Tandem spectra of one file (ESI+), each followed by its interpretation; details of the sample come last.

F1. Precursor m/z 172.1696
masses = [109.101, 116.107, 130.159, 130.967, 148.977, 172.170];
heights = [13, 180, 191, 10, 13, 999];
C10H22NO+; most likely C10H21NO as [M+H]+. No structure assigned. Class: Carboxylic acids and derivatives. (p = 0.98). RT 8.5 min.
Candidates for C10H21NO [M+H]+, with the chance of each: 0.17 N,N-Dibutylacetamide, CCCCN(CCCC)C(C)=O | 0.83 not listed
Peak formulas, by exact mass: m/z 109.101 C8H13+ (C2H9NO lost) | m/z 116.107 C6H14NO+ (C4H8 lost) | m/z 130.159 C8H20N+ (C2H2O lost) | m/z 172.170 precursor

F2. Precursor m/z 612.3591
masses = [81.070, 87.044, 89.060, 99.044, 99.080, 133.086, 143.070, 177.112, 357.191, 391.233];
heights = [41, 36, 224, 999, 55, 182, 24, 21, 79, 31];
C28H54NO13+; most likely C28H50O13 as [M+NH4]+. No structure assigned. Class: Carboxylic acids and derivatives. (p = 0.99). RT 8.5 min.
Peak formulas, by exact mass: m/z 81.070 C6H9+ | m/z 89.060 C4H9O2+ | m/z 99.044 C5H7O2+ | m/z 99.080 C6H11O+ | m/z 133.086 C6H13O3+

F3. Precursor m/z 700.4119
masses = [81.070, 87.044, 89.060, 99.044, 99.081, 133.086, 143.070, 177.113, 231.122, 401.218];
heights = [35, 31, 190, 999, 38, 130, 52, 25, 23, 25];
C32H62NO15+; most likely C32H58O15 as [M+NH4]+. No structure assigned. Class: Carboxylic acids and derivatives. (p = 0.99). RT 8.5 min.
Peak formulas, by exact mass: m/z 89.060 C4H9O2+ | m/z 99.044 C5H7O2+ | m/z 133.086 C6H13O3+ | m/z 143.070 C7H11O3+

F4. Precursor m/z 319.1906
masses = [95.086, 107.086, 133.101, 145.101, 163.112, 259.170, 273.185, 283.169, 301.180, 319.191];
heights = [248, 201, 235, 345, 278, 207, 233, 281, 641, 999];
Ion formula C19H27O4+; adduct and structure open. (p = 1.00). RT 8.6 min.
Peak formulas, by exact mass: m/z 95.086 C7H11+ | m/z 107.086 C8H11+ | m/z 133.101 C10H13+ | m/z 145.101 C11H13+ | m/z 163.112 C11H15O+ | m/z 259.170 C17H23O2+ (C2H4O2 lost) | m/z 273.185 C18H25O2+ (CH2O2 lost) | m/z 283.169 C19H23O2+ (2 H2O lost) | m/z 301.180 C19H25O3+ (H2O lost) | m/z 319.191 precursor

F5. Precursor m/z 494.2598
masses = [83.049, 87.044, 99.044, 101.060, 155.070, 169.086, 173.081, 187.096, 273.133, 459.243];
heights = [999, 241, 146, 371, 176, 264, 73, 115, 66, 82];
C22H40NO11+; most likely C22H36O11 as [M+NH4]+. No structure assigned. Class: Carboxylic acids and derivatives. (p = 0.97). RT 8.6 min.
Peak formulas, by exact mass: m/z 83.049 C5H7O+ | m/z 87.044 C4H7O2+ | m/z 99.044 C5H7O2+ | m/z 101.060 C5H9O2+ | m/z 155.070 C8H11O3+ | m/z 169.086 C9H13O3+ | m/z 173.081 C8H13O4+ | m/z 187.096 C9H15O4+ | m/z 273.133 C13H21O6+

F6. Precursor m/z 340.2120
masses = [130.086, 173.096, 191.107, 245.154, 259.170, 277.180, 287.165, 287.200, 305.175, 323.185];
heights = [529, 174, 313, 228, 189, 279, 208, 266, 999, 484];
Ion formula C18H30NO5+; adduct and structure open. (p = 1.00). RT 8.6 min.
Peak formulas, by exact mass: m/z 173.096 C12H13O+ | m/z 191.107 C12H15O2+ | m/z 245.154 C16H21O2+ (C2H9NO3 lost) | m/z 259.170 C17H23O2+ (CH7NO3 lost) | m/z 277.180 C17H25O3+ (CH5NO2 lost) | m/z 287.165 C18H23O3+ (2 H2O + NH3 lost) | m/z 305.175 C18H25O4+ (H2O + NH3 lost) | m/z 323.185 C18H27O5+ (NH3 lost)

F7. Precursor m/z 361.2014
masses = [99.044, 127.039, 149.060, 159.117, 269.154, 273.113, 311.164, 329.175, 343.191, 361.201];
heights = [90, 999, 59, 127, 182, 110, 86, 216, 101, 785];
Ion formula C21H29O5+; adduct and structure open. (p = 0.98). RT 8.6 min.
Peak formulas, by exact mass: m/z 99.044 C5H7O2+ | m/z 127.039 C6H7O3+ | m/z 149.060 C9H9O2+ | m/z 159.117 C12H15+ | m/z 269.154 C18H21O2+ (C3H8O3 lost) | m/z 273.113 C16H17O4+ (C5H12O lost) | m/z 311.164 C20H23O3+ (CH6O2 lost) | m/z 329.175 C20H25O4+ (CH4O lost) | m/z 343.191 C21H27O4+ (H2O lost) | m/z 361.201 precursor

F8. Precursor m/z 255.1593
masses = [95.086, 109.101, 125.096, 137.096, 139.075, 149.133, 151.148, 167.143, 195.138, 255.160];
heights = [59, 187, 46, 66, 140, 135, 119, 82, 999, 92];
Ion formula C14H23O4+; adduct and structure open. (p = 0.99). RT 8.6 min.
Peak formulas, by exact mass: m/z 95.086 C7H11+ | m/z 109.101 C8H13+ | m/z 125.096 C8H13O+ | m/z 137.096 C9H13O+ | m/z 139.075 C8H11O2+ | m/z 149.133 C11H17+ | m/z 151.148 C11H19+ | m/z 167.143 C11H19O+ (C3H4O3 lost) | m/z 195.138 C12H19O2+ (C2H4O2 lost) | m/z 255.160 precursor

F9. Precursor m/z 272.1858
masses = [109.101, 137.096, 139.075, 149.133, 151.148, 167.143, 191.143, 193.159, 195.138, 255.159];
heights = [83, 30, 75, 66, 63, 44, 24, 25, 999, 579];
Ion formula C14H26NO4+; adduct and structure open. (p = 1.00). RT 8.6 min.
Peak formulas, by exact mass: m/z 109.101 C8H13+ | m/z 139.075 C8H11O2+ | m/z 149.133 C11H17+ | m/z 151.148 C11H19+ | m/z 167.143 C11H19O+ | m/z 195.138 C12H19O2+ (C2H7NO2 lost) | m/z 255.159 C14H23O4+ (NH3 lost)

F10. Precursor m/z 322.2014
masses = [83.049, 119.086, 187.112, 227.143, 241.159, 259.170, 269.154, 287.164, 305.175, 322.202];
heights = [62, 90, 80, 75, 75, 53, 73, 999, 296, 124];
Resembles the [M+NH4]+ spectrum of Psilostachyin B (C=C1C(=O)OC2C1CCC(C)=C1CCC(=O)OC12C, m/z 280.1543); the precursor differs by +C3H6. So [M+NH4]+ of C18H24O4. The scaffold is a hypothesis. RT 8.6 min.
Peak formulas, by exact mass: m/z 119.086 C9H11+ | m/z 187.112 C13H15O+ | m/z 227.143 C16H19O+ (C2H9NO3 lost) | m/z 241.159 C17H21O+ (CH7NO3 lost) | m/z 259.170 C17H23O2+ (CH5NO2 lost) | m/z 269.154 C18H21O2+ (2 H2O + NH3 lost) | m/z 287.164 C18H23O3+ (H2O + NH3 lost) | m/z 305.175 C18H25O4+ (NH3 lost) | m/z 322.202 precursor

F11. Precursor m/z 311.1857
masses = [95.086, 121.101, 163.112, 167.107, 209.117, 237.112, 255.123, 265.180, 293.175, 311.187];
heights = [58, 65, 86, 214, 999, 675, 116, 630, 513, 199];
Ion formula C17H27O5+; adduct and structure open. (p = 0.94). RT 8.6 min.
Peak formulas, by exact mass: m/z 95.086 C7H11+ | m/z 121.101 C9H13+ | m/z 163.112 C11H15O+ | m/z 167.107 C10H15O2+ | m/z 209.117 C12H17O3+ | m/z 237.112 C13H17O4+ (C4H10O lost) | m/z 255.123 C13H19O5+ (C4H8 lost) | m/z 265.180 C16H25O3+ (CH2O2 lost) | m/z 293.175 C17H25O4+ (H2O lost) | m/z 311.187 precursor

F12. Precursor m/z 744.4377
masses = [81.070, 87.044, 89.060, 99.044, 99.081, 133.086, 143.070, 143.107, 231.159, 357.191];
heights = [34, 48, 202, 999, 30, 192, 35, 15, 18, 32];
C34H66NO16+; most likely C34H62O16 as [M+NH4]+. No structure assigned. (p = 0.99). RT 8.6 min.
Peak formulas, by exact mass: m/z 87.044 C4H7O2+ | m/z 89.060 C4H9O2+ | m/z 99.044 C5H7O2+ | m/z 133.086 C6H13O3+

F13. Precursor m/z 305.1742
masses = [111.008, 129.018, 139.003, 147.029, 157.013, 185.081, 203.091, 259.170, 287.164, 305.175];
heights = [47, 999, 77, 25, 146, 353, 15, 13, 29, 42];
Ion formula C18H25O4+; adduct and structure open. (p = 0.97). RT 8.7 min.
Peak formulas, by exact mass: m/z 111.008 C5H3O3+ | m/z 129.018 C5H5O4+ | m/z 185.081 C9H13O4+ | m/z 305.175 precursor

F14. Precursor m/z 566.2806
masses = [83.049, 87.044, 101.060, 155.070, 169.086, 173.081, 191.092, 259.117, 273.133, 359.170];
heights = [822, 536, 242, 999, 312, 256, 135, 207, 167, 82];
C25H44NO13+; most likely C25H40O13 as [M+NH4]+. No structure assigned. Class: Carboxylic acids and derivatives. (p = 1.00). RT 8.7 min.
Peak formulas, by exact mass: m/z 83.049 C5H7O+ | m/z 87.044 C4H7O2+ | m/z 101.060 C5H9O2+ | m/z 155.070 C8H11O3+ | m/z 169.086 C9H13O3+ | m/z 173.081 C8H13O4+ | m/z 191.092 C8H15O5+ | m/z 259.117 C12H19O6+ | m/z 273.133 C13H21O6+ | m/z 359.170 C17H27O8+

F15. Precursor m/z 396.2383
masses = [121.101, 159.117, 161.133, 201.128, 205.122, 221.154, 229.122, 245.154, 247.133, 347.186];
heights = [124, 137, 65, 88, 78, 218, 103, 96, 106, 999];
C21H34NO6+; most likely C21H30O6 as [M+NH4]+. No structure assigned. (p = 0.99). RT 8.7 min.
Peak formulas, by exact mass: m/z 121.101 C9H13+ | m/z 159.117 C12H15+ | m/z 161.133 C12H17+ | m/z 201.128 C14H17O+ | m/z 205.122 C13H17O2+ | m/z 221.154 C14H21O2+ | m/z 245.154 C16H21O2+ | m/z 247.133 C15H19O3+ | m/z 347.186 C20H27O5+ (CH7NO lost)

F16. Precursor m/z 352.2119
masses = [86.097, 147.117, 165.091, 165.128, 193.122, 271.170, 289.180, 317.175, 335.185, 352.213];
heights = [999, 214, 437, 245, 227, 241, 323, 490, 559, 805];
Ion formula C19H30NO5+; adduct and structure open. (p = 1.00). RT 8.8 min.
Peak formulas, by exact mass: m/z 147.117 C11H15+ | m/z 165.091 C10H13O2+ | m/z 165.128 C11H17O+ | m/z 193.122 C12H17O2+ | m/z 271.170 C18H23O2+ (CH7NO3 lost) | m/z 289.180 C18H25O3+ (CH5NO2 lost) | m/z 317.175 C19H25O4+ (H2O + NH3 lost) | m/z 335.185 C19H27O5+ (NH3 lost) | m/z 352.213 precursor

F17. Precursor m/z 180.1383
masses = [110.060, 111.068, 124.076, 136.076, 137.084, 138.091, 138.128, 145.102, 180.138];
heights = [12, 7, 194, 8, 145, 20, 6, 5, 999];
Ion formula C11H18NO+; adduct and structure open. (p = 1.00). RT 8.8 min.
Peak formulas, by exact mass: m/z 110.060 C6H8NO+ (C5H10 lost) | m/z 124.076 C7H10NO+ (C4H8 lost) | m/z 136.076 C8H10NO+ (C3H8 lost) | m/z 137.084 C8H11NO+• | m/z 138.091 C8H12NO+ (C3H6 lost) | m/z 180.138 precursor

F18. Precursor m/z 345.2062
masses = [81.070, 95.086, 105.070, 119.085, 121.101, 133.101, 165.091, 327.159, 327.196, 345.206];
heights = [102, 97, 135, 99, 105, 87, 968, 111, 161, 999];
Ion formula C21H29O4+; adduct and structure open. (p = 1.00). RT 8.8 min.
Peak formulas, by exact mass: m/z 81.070 C6H9+ | m/z 95.086 C7H11+ | m/z 105.070 C8H9+ | m/z 119.085 C9H11+ | m/z 121.101 C9H13+ | m/z 133.101 C10H13+ | m/z 165.091 C10H13O2+ | m/z 327.196 C21H27O3+ (H2O lost) | m/z 345.206 precursor

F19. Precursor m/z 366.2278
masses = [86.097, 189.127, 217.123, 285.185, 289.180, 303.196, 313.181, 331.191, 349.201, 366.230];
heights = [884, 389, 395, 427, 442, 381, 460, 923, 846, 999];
Unassigned. RT 8.8 min.

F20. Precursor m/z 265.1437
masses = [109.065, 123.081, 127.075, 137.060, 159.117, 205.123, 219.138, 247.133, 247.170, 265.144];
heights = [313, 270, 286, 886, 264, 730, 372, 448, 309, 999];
Ion formula C15H21O4+; adduct and structure open. (p = 1.00). RT 8.8 min.
Peak formulas, by exact mass: m/z 109.065 C7H9O+ | m/z 123.081 C8H11O+ | m/z 127.075 C7H11O2+ | m/z 137.060 C8H9O2+ | m/z 159.117 C12H15+ | m/z 205.123 C13H17O2+ (C2H4O2 lost) | m/z 219.138 C14H19O2+ (CH2O2 lost) | m/z 247.133 C15H19O3+ (H2O lost) | m/z 265.144 precursor

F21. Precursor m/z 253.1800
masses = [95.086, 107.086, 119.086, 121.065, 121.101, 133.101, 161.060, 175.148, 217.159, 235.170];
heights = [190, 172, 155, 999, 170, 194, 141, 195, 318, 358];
C15H25O3+; most likely C15H24O3 as [M+H]+. No structure assigned. (p = 0.99). RT 8.8 min.
Peak formulas, by exact mass: m/z 95.086 C7H11+ | m/z 107.086 C8H11+ | m/z 119.086 C9H11+ | m/z 121.065 C8H9O+ | m/z 121.101 C9H13+ | m/z 133.101 C10H13+ | m/z 175.148 C13H19+ (C2H6O3 lost) | m/z 217.159 C15H21O+ (2 H2O lost) | m/z 235.170 C15H23O2+ (H2O lost)

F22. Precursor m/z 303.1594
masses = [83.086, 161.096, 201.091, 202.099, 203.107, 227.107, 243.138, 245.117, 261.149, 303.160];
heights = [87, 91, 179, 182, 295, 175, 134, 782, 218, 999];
Ion formula C18H23O4+; adduct and structure open. (p = 1.00). RT 8.9 min.
Peak formulas, by exact mass: m/z 83.086 C6H11+ | m/z 161.096 C11H13O+ | m/z 201.091 C13H13O2+ | m/z 202.099 C13H14O2+• | m/z 203.107 C13H15O2+ | m/z 227.107 C15H15O2+ (C3H8O2 lost) | m/z 243.138 C16H19O2+ (C2H4O2 lost) | m/z 245.117 C15H17O3+ (C3H6O lost) | m/z 261.149 C16H21O3+ (C2H2O lost) | m/z 303.160 precursor

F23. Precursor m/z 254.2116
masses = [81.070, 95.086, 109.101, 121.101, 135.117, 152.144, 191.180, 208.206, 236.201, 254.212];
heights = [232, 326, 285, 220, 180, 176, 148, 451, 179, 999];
Ion formula C15H28NO2+; adduct and structure open. (p = 0.99). RT 8.9 min.
Peak formulas, by exact mass: m/z 81.070 C6H9+ | m/z 95.086 C7H11+ | m/z 109.101 C8H13+ | m/z 121.101 C9H13+ | m/z 135.117 C10H15+ | m/z 152.144 C10H18N+ | m/z 191.180 C14H23+ (CH5NO2 lost) | m/z 208.206 C14H26N+ (CH2O2 lost) | m/z 236.201 C15H26NO+ (H2O lost) | m/z 254.212 precursor

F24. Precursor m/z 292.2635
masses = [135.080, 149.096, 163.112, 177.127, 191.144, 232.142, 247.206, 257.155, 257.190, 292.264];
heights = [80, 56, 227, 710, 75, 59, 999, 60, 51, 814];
Ion formula C19H34NO+; adduct and structure open. Class: Benzene and substituted derivatives. (p = 1.00). RT 8.9 min.
Peak formulas, by exact mass: m/z 135.080 C9H11O+ | m/z 149.096 C10H13O+ | m/z 163.112 C11H15O+ | m/z 177.127 C12H17O+ | m/z 191.144 C13H19O+ | m/z 247.206 C17H27O+ (C2H7N lost) | m/z 292.264 precursor

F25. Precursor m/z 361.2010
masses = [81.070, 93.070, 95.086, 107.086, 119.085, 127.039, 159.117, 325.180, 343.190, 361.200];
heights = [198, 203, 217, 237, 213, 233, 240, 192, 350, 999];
Ion formula C21H29O5+; adduct and structure open. (p = 1.00). RT 8.9 min.
Peak formulas, by exact mass: m/z 81.070 C6H9+ | m/z 93.070 C7H9+ | m/z 95.086 C7H11+ | m/z 107.086 C8H11+ | m/z 119.085 C9H11+ | m/z 127.039 C6H7O3+ | m/z 159.117 C12H15+ | m/z 325.180 C21H25O3+ (2 H2O lost) | m/z 343.190 C21H27O4+ (H2O lost) | m/z 361.200 precursor

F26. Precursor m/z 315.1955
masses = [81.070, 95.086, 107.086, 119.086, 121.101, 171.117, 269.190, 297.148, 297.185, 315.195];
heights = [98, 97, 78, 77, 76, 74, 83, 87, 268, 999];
Ion formula C20H27O3+; adduct and structure open. (p = 1.00). RT 8.9 min.
Peak formulas, by exact mass: m/z 81.070 C6H9+ | m/z 95.086 C7H11+ | m/z 107.086 C8H11+ | m/z 119.086 C9H11+ | m/z 121.101 C9H13+ | m/z 171.117 C13H15+ | m/z 269.190 C19H25O+ (CH2O2 lost) | m/z 297.185 C20H25O2+ (H2O lost) | m/z 315.195 precursor

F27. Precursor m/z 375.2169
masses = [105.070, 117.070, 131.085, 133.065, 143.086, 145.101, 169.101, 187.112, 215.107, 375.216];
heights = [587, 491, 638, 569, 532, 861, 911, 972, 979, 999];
Ion formula C22H31O5+; adduct and structure open. (p = 1.00). RT 9.0 min.
Candidates, with the chance of each: 0.47 Cicaprost, CCC#CCC(C)C(O)C#CC1C(O)CC2CC(=CCOCC(=O)O)CC21 as [M+H]+ | 0.15 10-hydroperoxy-h4-neuroprostane, CCC=CCC1C2CC(OO2)C1C=CC(CC=CCC=CCCC(=O)O)OO as [M+H-H2O]+ | 0.08 CCC=CCC=CCC(C=CC1C2CC(OO2)C1CC=CCCC(=O)O)OO as [M+H-H2O]+ | 0.30 not listed
Peak formulas, by exact mass: m/z 105.070 C8H9+ | m/z 117.070 C9H9+ | m/z 131.085 C10H11+ | m/z 133.065 C9H9O+ | m/z 143.086 C11H11+ | m/z 145.101 C11H13+ | m/z 169.101 C13H13+ | m/z 187.112 C13H15O+ | m/z 215.107 C14H15O2+ | m/z 375.216 precursor

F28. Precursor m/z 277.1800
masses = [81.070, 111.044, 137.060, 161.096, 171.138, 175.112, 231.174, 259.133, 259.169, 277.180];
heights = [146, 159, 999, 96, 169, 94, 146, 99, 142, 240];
Ion formula C17H25O3+; adduct and structure open. (p = 1.00). RT 9.0 min.
Peak formulas, by exact mass: m/z 81.070 C6H9+ | m/z 111.044 C6H7O2+ | m/z 137.060 C8H9O2+ | m/z 161.096 C11H13O+ | m/z 171.138 C10H19O2+ | m/z 175.112 C12H15O+ | m/z 231.174 C16H23O+ (CH2O2 lost) | m/z 259.169 C17H23O2+ (H2O lost) | m/z 277.180 precursor

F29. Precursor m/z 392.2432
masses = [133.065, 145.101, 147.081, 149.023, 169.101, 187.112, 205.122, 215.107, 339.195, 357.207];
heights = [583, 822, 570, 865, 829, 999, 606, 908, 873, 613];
C22H34NO5+; most likely C22H30O5 as [M+NH4]+. No structure assigned. (p = 0.96). RT 9.0 min.
Candidates for C22H30O5 [M+NH4]+, with the chance of each: 0.30 Cicaprost, CCC#CCC(C)C(O)C#CC1C(O)CC2CC(=CCOCC(=O)O)CC21 | 0.07 O=C(O)CCCCCCC1C(=O)CCC1C=CC(O)COc1ccccc1 | 0.06 16-phenyl tetranor Prostaglandin E1, O=C(O)CCCCCCC1C(=O)CC(O)C1C=CC(O)Cc1ccccc1 | 0.57 not listed
Peak formulas, by exact mass: m/z 133.065 C9H9O+ | m/z 145.101 C11H13+ | m/z 147.081 C10H11O+ | m/z 149.023 C8H5O3+ | m/z 169.101 C13H13+ | m/z 187.112 C13H15O+ | m/z 205.122 C13H17O2+ | m/z 215.107 C14H15O2+ | m/z 339.195 C22H27O3+ (2 H2O + NH3 lost) | m/z 357.207 C22H29O4+ (H2O + NH3 lost)

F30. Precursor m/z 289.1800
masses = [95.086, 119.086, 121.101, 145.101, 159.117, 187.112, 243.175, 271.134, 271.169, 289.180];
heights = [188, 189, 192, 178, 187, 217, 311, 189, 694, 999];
Ion formula C18H25O3+; adduct and structure open. (p = 0.99). RT 9.0 min.
Peak formulas, by exact mass: m/z 95.086 C7H11+ | m/z 119.086 C9H11+ | m/z 121.101 C9H13+ | m/z 145.101 C11H13+ | m/z 159.117 C12H15+ | m/z 187.112 C13H15O+ | m/z 243.175 C17H23O+ (CH2O2 lost) | m/z 271.169 C18H23O2+ (H2O lost) | m/z 289.180 precursor

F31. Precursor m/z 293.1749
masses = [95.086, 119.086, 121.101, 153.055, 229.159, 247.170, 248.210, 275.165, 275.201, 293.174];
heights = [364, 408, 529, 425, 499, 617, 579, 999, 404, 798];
Ion formula C17H25O4+; adduct and structure open. (p = 0.99). RT 9.0 min.
Peak formulas, by exact mass: m/z 95.086 C7H11+ | m/z 119.086 C9H11+ | m/z 121.101 C9H13+ | m/z 153.055 C8H9O3+ | m/z 229.159 C16H21O+ (CH2O2 + H2O lost) | m/z 247.170 C16H23O2+ (CH2O2 lost) | m/z 275.165 C17H23O3+ (H2O lost) | m/z 293.174 precursor

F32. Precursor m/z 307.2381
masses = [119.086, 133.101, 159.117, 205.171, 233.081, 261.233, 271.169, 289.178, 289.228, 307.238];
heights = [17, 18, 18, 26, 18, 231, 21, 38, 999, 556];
Ion formula C18H31N2O2+; adduct and structure open. (p = 0.99). RT 9.0 min.
Peak formulas, by exact mass: m/z 261.233 C17H29N2+ (CH2O2 lost) | m/z 289.228 C18H29N2O+ (H2O lost) | m/z 307.238 precursor

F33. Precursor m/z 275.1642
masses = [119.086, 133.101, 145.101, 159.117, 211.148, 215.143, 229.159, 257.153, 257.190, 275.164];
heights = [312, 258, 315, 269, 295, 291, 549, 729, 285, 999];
Ion formula C17H23O3+; adduct and structure open. (p = 1.00) Possibly an in-source product of F31. RT 9.1 min.
Peak formulas, by exact mass: m/z 119.086 C9H11+ | m/z 133.101 C10H13+ | m/z 145.101 C11H13+ | m/z 159.117 C12H15+ | m/z 211.148 C16H19+ (CH2O2 + H2O lost) | m/z 215.143 C15H19O+ (C2H4O2 lost) | m/z 229.159 C16H21O+ (CH2O2 lost) | m/z 257.153 C17H21O2+ (H2O lost) | m/z 275.164 precursor

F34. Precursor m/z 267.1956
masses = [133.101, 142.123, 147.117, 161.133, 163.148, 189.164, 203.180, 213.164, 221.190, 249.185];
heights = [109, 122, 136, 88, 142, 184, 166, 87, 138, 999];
C16H27O3+; most likely C16H26O3 as [M+H]+. No structure assigned. (p = 0.96). RT 9.1 min.
Peak formulas, by exact mass: m/z 133.101 C10H13+ | m/z 147.117 C11H15+ | m/z 161.133 C12H17+ | m/z 163.148 C12H19+ | m/z 189.164 C14H21+ (C2H6O3 lost) | m/z 203.180 C15H23+ (CH2O2 + H2O lost) | m/z 213.164 C16H21+ (3 H2O lost) | m/z 221.190 C15H25O+ (CH2O2 lost) | m/z 249.185 C16H25O2+ (H2O lost)

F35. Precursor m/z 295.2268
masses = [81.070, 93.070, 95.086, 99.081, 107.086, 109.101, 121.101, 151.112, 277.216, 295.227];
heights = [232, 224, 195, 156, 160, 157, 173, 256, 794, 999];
Ion formula C18H31O3+; adduct and structure open. (p = 1.00). RT 9.1 min.
Peak formulas, by exact mass: m/z 81.070 C6H9+ | m/z 93.070 C7H9+ | m/z 95.086 C7H11+ | m/z 99.081 C6H11O+ | m/z 107.086 C8H11+ | m/z 109.101 C8H13+ | m/z 121.101 C9H13+ | m/z 151.112 C10H15O+ | m/z 277.216 C18H29O2+ (H2O lost) | m/z 295.227 precursor

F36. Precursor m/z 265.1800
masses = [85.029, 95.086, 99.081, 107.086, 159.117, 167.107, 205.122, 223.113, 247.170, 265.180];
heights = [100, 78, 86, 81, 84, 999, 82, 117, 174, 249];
Ion formula C16H25O3+; adduct and structure open. (p = 0.98). RT 9.1 min.
Peak formulas, by exact mass: m/z 85.029 C4H5O2+ | m/z 95.086 C7H11+ | m/z 99.081 C6H11O+ | m/z 107.086 C8H11+ | m/z 159.117 C12H15+ | m/z 167.107 C10H15O2+ (C6H10O lost) | m/z 205.122 C13H17O2+ (C3H8O lost) | m/z 247.170 C16H23O2+ (H2O lost) | m/z 265.180 precursor

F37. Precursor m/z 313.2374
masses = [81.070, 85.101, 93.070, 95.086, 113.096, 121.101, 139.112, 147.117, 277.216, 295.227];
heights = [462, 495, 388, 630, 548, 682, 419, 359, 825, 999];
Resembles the [M+H-H2O]+ spectrum of FA 18:2;O3 (m/z 311.2217); the precursor differs by +H2. That gives C18H33O4+. The link is tentative. RT 9.1 min.
Peak formulas, by exact mass: m/z 81.070 C6H9+ | m/z 85.101 C6H13+ | m/z 93.070 C7H9+ | m/z 95.086 C7H11+ | m/z 113.096 C7H13O+ | m/z 121.101 C9H13+ | m/z 139.112 C9H15O+ | m/z 147.117 C11H15+ | m/z 277.216 C18H29O2+ (2 H2O lost) | m/z 295.227 C18H31O3+ (H2O lost)

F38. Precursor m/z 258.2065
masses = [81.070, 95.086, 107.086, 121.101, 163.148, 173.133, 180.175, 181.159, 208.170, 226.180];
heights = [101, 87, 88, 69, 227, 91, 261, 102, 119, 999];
C14H28NO3+; most likely C14H27NO3 as [M+H]+. No structure assigned. Class: Fatty Acyls. (p = 0.99). RT 9.2 min.
Candidates for C14H27NO3 [M+H]+, with the chance of each: 0.09 COC(=O)CCCCCCCCCCCC(N)=O (in silico) | 0.03 14-amino-14-oxotetradecanoic acid, NC(=O)CCCCCCCCCCCCC(=O)O (in silico) | 0.88 not listed
Peak formulas, by exact mass: m/z 81.070 C6H9+ | m/z 95.086 C7H11+ | m/z 107.086 C8H11+ | m/z 121.101 C9H13+ | m/z 163.148 C12H19+ (C2H9NO3 lost) | m/z 173.133 C13H17+ (CH11NO3 lost) | m/z 180.175 C12H22N+ (C2H6O3 lost) | m/z 181.159 C12H21O+ (C2H7NO2 lost) | m/z 208.170 C13H22NO+ (CH6O2 lost) | m/z 226.180 C13H24NO2+ (CH4O lost)

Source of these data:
Source given for the study: environmental samples
MS platform: Q Exactive
Study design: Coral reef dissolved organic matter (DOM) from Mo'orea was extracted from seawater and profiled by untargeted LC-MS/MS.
Setting: coral reef, Mo'orea
Method: Q Exactive LC-MS/MS, PPL extract
Material: seawater DOM (PPL extract)
Dataset: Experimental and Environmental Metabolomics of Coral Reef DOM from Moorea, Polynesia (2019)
